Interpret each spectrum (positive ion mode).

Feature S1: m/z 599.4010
strong (>30%): 210.1486 [C12H20NO2+] 599.4008 [C30H55N4O8+ precursor]
medium (5-30%): 89.0596 100.1120 [C6H14N+] 128.0705 [C6H10NO2+] 140.0702 [C7H10NO2+] 167.0701 [C9H11O3+] 182.1538 [C11H20NO+] 209.1647 [C12H21N2O+] 211.1521 227.1751 [C12H23N2O2+] 228.1591 [C12H22NO3+] 245.1857 [C12H25N2O3+] 336.2278 [C18H30N3O3+] 337.2113 [C18H29N2O4+] 355.2219 [C18H31N2O5+] 402.1621 420.1731 436.3155 [C24H42N3O4+] 454.3270 [C24H44N3O5+] 563.3802 [C30H51N4O6+ (2 H2O lost)] 581.3898 [C30H53N4O7+ (H2O lost)]
-> Likely formula C30H54N4O8 ([M+H]+, ion C30H55N4O8+). Confidence 0.95. Retention time: 3.6 min.
Chance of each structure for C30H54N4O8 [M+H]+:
  10% O=C(O)CCCCC(=O)NCCCCCCNC(=O)CCCCC(=O)NCCCCCCNC(=O)CCCCC(=O)O (in silico)
  90% other

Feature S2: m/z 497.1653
strong (>30%): 151.0388 [C8H7O3+]
medium (5-30%): 169.0493 [C8H9O4+] 185.0807 [C9H13O4+] 295.0808 [C14H15O7+] 349.1829
weak (<5%): 152.0422 313.0916 [C14H17O8+]
-> Ion formula C23H29O12+; adduct and structure open. Likely class: Tannins. Confidence 1.00. Retention time: 3.7 min.

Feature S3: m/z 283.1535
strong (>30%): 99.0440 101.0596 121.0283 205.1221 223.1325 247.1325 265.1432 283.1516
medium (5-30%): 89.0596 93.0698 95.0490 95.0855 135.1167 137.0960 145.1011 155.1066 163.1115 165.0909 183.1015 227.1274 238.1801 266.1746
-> Unassigned. Retention time: 3.8 min.

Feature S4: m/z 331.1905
strong (>30%): 99.0440 [C5H7O2+] 109.0648 [C7H9O+] 137.0596 [C8H9O2+] 145.1010 [C11H13+] 149.0596 [C9H9O2+] 157.1011 [C12H13+] 159.0804 [C11H11O+] 205.1221 [C13H17O2+] 273.1482 [C17H21O3+ (C3H6O lost)] 313.1786 [C20H25O3+ (H2O lost)] 331.1905 [C20H27O4+ precursor]
medium (5-30%): 71.0491 [C4H7O+] 93.0699 [C7H9+] 101.0597 [C5H9O2+] 107.0853 [C8H11+] 121.0646 [C8H9O+] 123.0802 [C8H11O+] 131.0854 [C10H11+] 151.0752 [C9H11O2+] 211.0753 253.0854 255.1380 [C17H19O2+ (C3H8O2 lost)]
-> Ion formula C20H27O4+; adduct and structure open. Confidence 0.99. Retention time: 3.9 min.

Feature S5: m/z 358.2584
strong (>30%): 358.2584 [C19H36NO5+ precursor]
medium (5-30%): 83.0855 [C6H11+] 88.0756 [C4H10NO+] 101.0597 [C5H9O2+] 102.0913 [C5H12NO+] 116.0705 [C5H10NO2+] 175.0965 [C8H15O4+] 216.1955 [C12H26NO2+]
weak (<5%): 55.0545 [C4H7+] 59.0494 [C3H7O+] 71.0491 [C4H7O+] 81.0699 [C6H9+] 83.0490 [C5H7O+] 99.0441 [C5H7O2+] 111.0439 [C6H7O2+] 111.0804 [C7H11O+] 123.1167 [C9H15+] 129.0544 [C6H9O3+] 157.0855 [C8H13O3+] 213.1114 [C11H17O4+] 258.2058 [C14H28NO3+] 340.2493
-> Ion formula C19H36NO5+; adduct and structure open. Confidence 0.91. Retention time: 3.9 min.

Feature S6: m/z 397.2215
strong (>30%): 217.1584 [C15H21O+] 235.1689 [C15H23O2+]
medium (5-30%): 85.0283 [C4H5O2+] 85.0647 [C5H9O+] 95.0854 [C7H11+] 107.0854 [C8H11+] 111.0803 [C7H11O+] 119.0854 [C9H11+] 123.0803 [C8H11O+] 125.0959 [C8H13O+] 133.0647 [C9H9O+] 133.1010 [C10H13+] 139.0751 [C8H11O2+] 147.0802 [C10H11O+] 161.0959 [C11H13O+] 165.0907 [C10H13O2+] 175.1116 [C12H15O+] 175.1478 [C13H19+] 179.1064 [C11H15O2+] 236.1723 397.2209 [C21H33O7+ precursor]
weak (<5%): 218.1619
-> Likely formula C21H32O7 ([M+H]+, ion C21H33O7+). Confidence 0.94. Retention time: 3.9 min.

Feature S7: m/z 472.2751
strong (>30%): 85.0283 [C4H5O2+] 127.0388 [C6H7O3+] 145.0494 [C6H9O4+]
medium (5-30%): 69.0335 [C4H5O+] 89.0596 [C4H9O2+] 91.0389 [C3H7O3+] 97.0284 [C5H5O2+] 99.0440 [C5H7O2+] 109.0283 [C6H5O2+] 163.0599 [C6H11O5+]
weak (<5%): 61.0286 [C2H5O2+] 73.0284 [C3H5O2+] 87.0439 [C4H7O2+]
-> Likely formula C20H38O11 ([M+NH4]+, ion C20H42NO11+). Likely class: Fatty Acyls. Confidence 0.98. Retention time: 3.9 min.
Chance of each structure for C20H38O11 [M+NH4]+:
  18% CCCCCCCCOC1OC(CO)C(OC2OC(CO)C(O)C(O)C2O)C(O)C1O
  82% other

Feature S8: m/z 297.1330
strong (>30%): 233.1169 [C14H17O3+ (CH2O2 + H2O lost)] 279.1221 [C15H19O5+ (H2O lost)]
medium (5-30%): 149.0959 [C10H13O+] 159.1167 [C12H15+] 187.1116 [C13H15O+] 205.1221 [C13H17O2+ (C2H4O4 lost)] 215.1064 [C14H15O2+ (CH6O4 lost)] 234.1203 251.1276 [C14H19O4+ (CH2O2 lost)] 280.1255 297.1327 [C15H21O6+ precursor]
weak (<5%): 137.0960 [C9H13O+] 261.1118 [C15H17O4+ (2 H2O lost)]
-> Likely formula C15H20O6 ([M+H]+, ion C15H21O6+). Confidence 0.94. Retention time: 4.0 min.

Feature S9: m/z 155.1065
strong (>30%): 67.0543 [C5H7+ (C4H8O2 lost)] 71.0855 [C5H11+ (C4H4O2 lost)] 85.0283 [C4H5O2+ (C5H10 lost)] 95.0491 [C6H7O+ (C3H8O lost)] 95.0854 [C7H11+ (C2H4O2 lost)] 109.1011 [C8H13+ (CH2O2 lost)] 113.9636 114.0912 131.9741 155.1064 [C9H15O2+ precursor]
medium (5-30%): 55.0545 [C4H7+] 71.0491 [C4H7O+ (C5H8O lost)] 72.9371 93.0698 [C7H9+ (C2H6O2 lost)] 97.0647 [C6H9O+ (C3H6O lost)] 99.0440 [C5H7O2+ (C4H8 lost)] 99.0804 [C6H11O+ (C3H4O lost)] 109.0647 [C7H9O+ (C2H6O lost)] 119.0854 [C9H11+ (2 H2O lost)] 123.0439 127.1116 [C8H15O+ (CO lost)] 137.0960 [C9H13O+ (H2O lost)]
-> Ion formula C9H15O2+; adduct and structure open. Confidence 1.00. Retention time: 4.2 min.
Chance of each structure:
  10% 5-pentyl-3H-furan-2-one, CCCCCC1=CCC(=O)O1 as [M+H]+
  6% 4-oxononanoic acid, CCCCCC(=O)CCC(=O)O as [M+H-H2O]+
  84% other

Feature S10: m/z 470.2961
strong (>30%): 215.1276 [C11H19O4+]
medium (5-30%): 89.0596 [C4H9O2+] 125.0960 [C8H13O+] 133.0858 [C6H13O3+] 216.1311 259.1537 303.1800 435.2587 [C21H39O9+ (H2O + NH3 lost)]
-> Likely formula C21H40O10 ([M+NH4]+, ion C21H44NO10+). Confidence 0.95. Retention time: 4.2 min.
Chance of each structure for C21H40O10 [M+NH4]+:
  19% O=C(O)CCCCCCCC(=O)OCCOCCOCCOCCOCCOCCO (in silico)
  81% other

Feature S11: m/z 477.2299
strong (>30%): 477.2303 [C26H37O6S+ precursor]
medium (5-30%): 281.1532 [C19H21O2+] 297.1481 [C19H21O3+]
weak (<5%): 59.0494 [C3H7O+] 83.0490 [C5H7O+] 85.0284 [C4H5O2+] 87.0440 [C4H7O2+] 89.0596 95.0491 [C6H7O+] 99.0439 [C5H7O2+] 99.0804 [C6H11O+] 107.0854 [C8H11+] 109.0647 [C7H9O+] 123.0802 [C8H11O+] 125.0958 [C8H13O+] 133.0858 211.0753 [C14H11O2+] 227.1273 [C12H19O4+] 237.0908 [C16H13O2+] 279.1385 [C19H19O2+] 298.1517 347.0943 [C18H19O5S+]
-> The ion is best explained as C26H37O6S+. Retention time: 4.2 min.

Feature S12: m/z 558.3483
strong (>30%): 215.1276 [C11H19O4+]
medium (5-30%): 89.0596 [C4H9O2+] 133.0858 [C6H13O3+] 216.1310 259.1536 [C13H23O5+] 303.1797 [C15H27O6+] 347.2061 523.3109 [C25H47O11+ (H2O + NH3 lost)]
weak (<5%): 125.0960 [C8H13O+] 177.1120 [C8H17O4+]
-> Likely formula C25H48O12 ([M+NH4]+, ion C25H52NO12+). Confidence 0.99. Retention time: 4.3 min.
Chance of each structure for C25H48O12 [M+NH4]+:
  13% O=C(O)CCCCCCCC(=O)OCCOCCOCCOCCOCCOCCOCCOCCO (in silico)
  9% O=C(CCCCCCCC(=O)OCCOCCOCCOCCO)OCCOCCOCCOCCO (in silico)
  78% other

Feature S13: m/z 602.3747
strong (>30%): 89.0596 [C4H9O2+] 215.1277 [C11H19O4+]
medium (5-30%): 87.0440 [C4H7O2+] 125.0959 [C8H13O+] 133.0859 [C6H13O3+] 177.1121 [C8H17O4+] 216.1309 259.1539 [C13H23O5+] 303.1802 [C15H27O6+] 347.2058 567.3373 [C27H51O12+ (H2O + NH3 lost)]
weak (<5%): 73.0284 [C3H5O2+]
-> Likely formula C27H52O13 ([M+NH4]+, ion C27H56NO13+). Confidence 0.97. Retention time: 4.3 min.
Chance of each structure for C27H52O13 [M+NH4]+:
  15% O=C(O)CCCCCCCC(=O)OCCOCCOCCOCCOCCOCCOCCOCCOCCO (in silico)
  7% O=C(CCCCCCCC(=O)OCCOCCOCCOCCOCCO)OCCOCCOCCOCCO (in silico)
  78% other

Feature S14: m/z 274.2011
strong (>30%): 102.0549 [C4H8NO2+] 162.0759 [C6H12NO4+] 274.2010 [C14H28NO4+ precursor]
medium (5-30%): 57.0701 [C4H9+] 71.0855 [C5H11+] 84.0443 [C4H6NO+]
weak (<5%): 144.0655 [C6H10NO3+]
-> Likely formula C14H27NO4 ([M+H]+, ion C14H28NO4+). Confidence 0.92. Retention time: 4.4 min.
Chance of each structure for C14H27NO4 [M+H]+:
  7% CCCCCC(CC)NC(CCCC(=O)O)C(=O)O
  7% 3-[2-carboxyethyl(octan-3-yl)amino]propanoic acid, CCCCCC(CC)N(CCC(=O)O)CCC(=O)O
  86% other

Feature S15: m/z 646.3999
strong (>30%): 89.0596 [C4H9O2+] 215.1276 [C11H19O4+]
medium (5-30%): 87.0441 [C4H7O2+] 125.0960 [C8H13O+] 133.0858 [C6H13O3+] 177.1119 [C8H17O4+] 216.1308 259.1537 [C13H23O5+] 303.1799 [C15H27O6+] 347.2060 [C17H31O7+] 431.1780 611.3621 [C29H55O13+ (H2O + NH3 lost)]
weak (<5%): 73.0284 [C3H5O2+] 99.0440 [C5H7O2+]
-> Likely formula C29H56O14 ([M+NH4]+, ion C29H60NO14+). Confidence 0.97. Retention time: 4.4 min.
Chance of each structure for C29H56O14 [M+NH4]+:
  16% O=C(O)CCCCCCCC(=O)OCCOCCOCCOCCOCCOCCOCCOCCOCCOCCO (in silico)
  84% other

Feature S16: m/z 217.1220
strong (>30%): 57.0701 [C4H9+] 161.0596 [C10H9O2+ (C4H8 lost)] 217.1224 [C14H17O2+ precursor]
medium (5-30%): 97.1011 [C7H13+]
weak (<5%): 162.0630
-> Ion formula C14H17O2+; adduct and structure open. Confidence 0.99. Retention time: 4.4 min.

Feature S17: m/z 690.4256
strong (>30%): 89.0596 [C4H9O2+] 215.1276 [C11H19O4+]
medium (5-30%): 125.0960 [C8H13O+] 133.0858 [C6H13O3+] 177.1121 [C8H17O4+] 216.1311 259.1538 [C13H23O5+] 303.1799 [C15H27O6+] 347.2062 [C17H31O7+]
weak (<5%): 97.1011 [C7H13+] 655.3893 [C31H59O14+ (H2O + NH3 lost)]
-> Likely formula C31H60O15 ([M+NH4]+, ion C31H64NO15+). Confidence 0.96. Retention time: 4.4 min.
Chance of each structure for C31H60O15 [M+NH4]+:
  20% O=C(O)CCCCCCCC(=O)OCCOCCOCCOCCOCCOCCOCCOCCOCCOCCOCCO (in silico)
  80% other

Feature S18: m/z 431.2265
strong (>30%): 123.0803 [C8H11O+] 125.0960 [C8H13O+] 227.1275 [C12H19O4+] 413.2168 [C21H33O8+ (H2O lost)]
medium (5-30%): 59.0494 [C3H7O+] 79.0542 [C6H7+] 81.0698 [C6H9+] 89.0596 [C4H9O2+] 95.0855 [C7H11+] 97.1011 [C7H13+] 99.0440 [C5H7O2+] 107.0854 [C8H11+] 124.9375 141.0910 [C8H13O2+] 143.1065 [C8H15O2+] 151.0751 [C9H11O2+] 187.0963 [C9H15O4+] 189.1121 [C9H17O4+] 243.1221 [C12H19O5+] 245.1378 [C12H21O5+] 275.1252 287.0627
-> Ion formula C21H35O9+; adduct and structure open. Confidence 0.96. Retention time: 4.6 min.

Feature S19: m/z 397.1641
strong (>30%): 123.0439 [C7H7O2+] 175.0388 [C10H7O3+] 245.1169 [C15H17O3+] 327.0857 [C18H15O6+ (C5H10 lost)] 397.1648 [C23H25O6+ precursor]
medium (5-30%): 81.0698 [C6H9+] 99.0439 [C5H7O2+] 107.0855 [C8H11+] 113.0596 [C6H9O2+] 125.0960 [C8H13O+] 147.0438 [C9H7O2+] 149.0960 [C10H13O+] 151.0388 [C8H7O3+] 165.0545 [C9H9O3+] 177.0545 [C10H9O3+] 189.0541 [C11H9O3+] 205.0496 [C11H9O4+] 209.1167 [C12H17O3+] 217.0490 [C12H9O4+] 217.1224 [C14H17O2+] 246.1205 279.1589
-> Tentative composition C23H25O6+. Confidence 0.68. Retention time: 4.7 min.

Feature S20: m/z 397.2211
strong (>30%): 97.1011 [C7H13+] 125.0959 [C8H13O+] 189.1119 [C9H17O4+] 397.2205 [C21H33O7+ precursor]
medium (5-30%): 55.0545 [C4H7+] 67.0543 [C5H7+] 69.0335 [C4H5O+] 79.0541 [C6H7+] 81.0698 [C6H9+] 83.0854 [C6H11+] 93.0698 [C7H9+] 107.0854 [C8H11+] 109.1011 [C8H13+] 135.0802 [C9H11O+] 143.1064 [C8H15O2+] 153.0908 [C9H13O2+] 171.1013 [C9H15O3+] 175.0387 [C10H7O3+] 227.1274 [C12H19O4+] 245.1159 245.1377 [C12H21O5+] 327.0854
-> Tentative composition C21H33O7+. Another ion of the same compound would help confirm this. Confidence 0.57. Retention time: 4.8 min.

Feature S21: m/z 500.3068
strong (>30%): 59.0494 [C3H7O+] 85.0283 [C4H5O2+] 117.0909 [C6H13O2+] 127.0388 [C6H7O3+] 145.0494 [C6H9O4+]
medium (5-30%): 57.0338 [C3H5O+] 69.0335 [C4H5O+] 89.0597 [C4H9O2+] 91.0389 [C3H7O3+] 97.0284 [C5H5O2+] 99.0441 [C5H7O2+] 109.0282 [C6H5O2+] 115.0752 [C6H11O2+] 163.0599 [C6H11O5+] 175.1327 [C9H19O3+] 233.1745 [C12H25O4+]
weak (<5%): 61.0286 [C2H5O2+] 73.0283 [C3H5O2+] 133.0857 [C6H13O3+]
-> Likely formula C22H42O11 ([M+NH4]+, ion C22H46NO11+). Confidence 0.92. Retention time: 4.9 min.

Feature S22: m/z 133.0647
strong (>30%): 133.0646 [C9H9O+ precursor]
medium (5-30%): 105.0698 [C8H9+ (CO lost)]
weak (<5%): 86.0963 91.0542 [C7H7+ (C2H2O lost)] 106.0730 116.0705
-> Ion formula C9H9O+; adduct and structure open. Confidence 1.00. Retention time: 4.9 min.

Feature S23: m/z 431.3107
strong (>30%): 280.2268 [C17H30NO2+] 298.2372 [C17H32NO3+] 431.3112 [C22H43N2O6+ precursor]
medium (5-30%): 59.0494 [C3H7O+] 89.0596 125.0959 [C8H13O+] 281.2297 299.2404
weak (<5%): 95.0855 [C7H11+] 99.0440 [C5H7O2+] 123.0802 [C8H11O+] 134.0810 [C5H12NO3+]
-> Likely formula C22H42N2O6 ([M+H]+, ion C22H43N2O6+). Confidence 0.95. Retention time: 4.9 min.
Chance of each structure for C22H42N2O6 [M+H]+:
  9% O=C(O)CCCCCCCCCCCCCC(=O)NCCN(CCO)CCC(=O)O (in silico)
  7% CCCCCCCCCCC(CCC(=O)O)C(=O)NCCN(CCO)CCC(=O)O
  84% other

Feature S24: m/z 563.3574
strong (>30%): 563.3586 [C32H51O8+ precursor]
medium (5-30%): 59.0493 [C3H7O+] 89.0596 125.0960 [C8H13O+] 199.0962 [C10H15O4+] 213.1117 [C11H17O4+] 227.1273 [C12H19O4+]
weak (<5%): 83.0854 [C6H11+] 133.0856 143.0704 [C7H11O3+] 175.0963 [C8H15O4+] 189.1121 [C9H17O4+] 245.1371 359.1697 [C17H27O8+] 363.2149 373.1848 [C18H29O8+] 383.2052 [C20H31O7+] 387.1982 401.2156 [C20H33O8+] 409.1807 447.2782 511.2490
-> Level 4: C32H51O8+. Retention time: 5.0 min.

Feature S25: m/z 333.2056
strong (>30%): 173.1323 [C13H17+] 333.2041 [C20H29O4+ precursor]
medium (5-30%): 93.0698 [C7H9+] 105.0699 [C8H9+] 107.0854 [C8H11+] 133.1010 [C10H13+] 137.0596 [C8H9O2+] 145.1012 [C11H13+] 149.0596 [C9H9O2+] 159.1167 [C12H15+] 167.0702 [C9H11O3+] 185.1319 [C14H17+] 203.1065 [C13H15O2+] 241.1948 [C18H25+ (C2H4O4 lost)] 243.2104 [C18H27+ (C2H2O4 lost)] 259.2055 [C18H27O+ (C2H2O3 lost)] 269.1896 [C19H25O+ (CH2O2 + H2O lost)] 279.1718 287.2003 [C19H27O2+ (CH2O2 lost)] 288.0990 297.1836 315.1948 [C20H27O3+ (H2O lost)]
-> Ion formula C20H29O4+; adduct and structure open. Confidence 1.00. Retention time: 5.1 min.

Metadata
Source given for the study: built environment
Instrument: Q Exactive
Preparation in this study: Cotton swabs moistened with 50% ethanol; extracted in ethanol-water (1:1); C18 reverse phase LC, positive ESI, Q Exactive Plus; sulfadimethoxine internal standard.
This injection: surface location: floor_addIfOfficeOrLab; setting: office building; material: vinyl surface swab; method: C18 positive ESI Q Exactive Plus; extract: 50% ethanol
Project: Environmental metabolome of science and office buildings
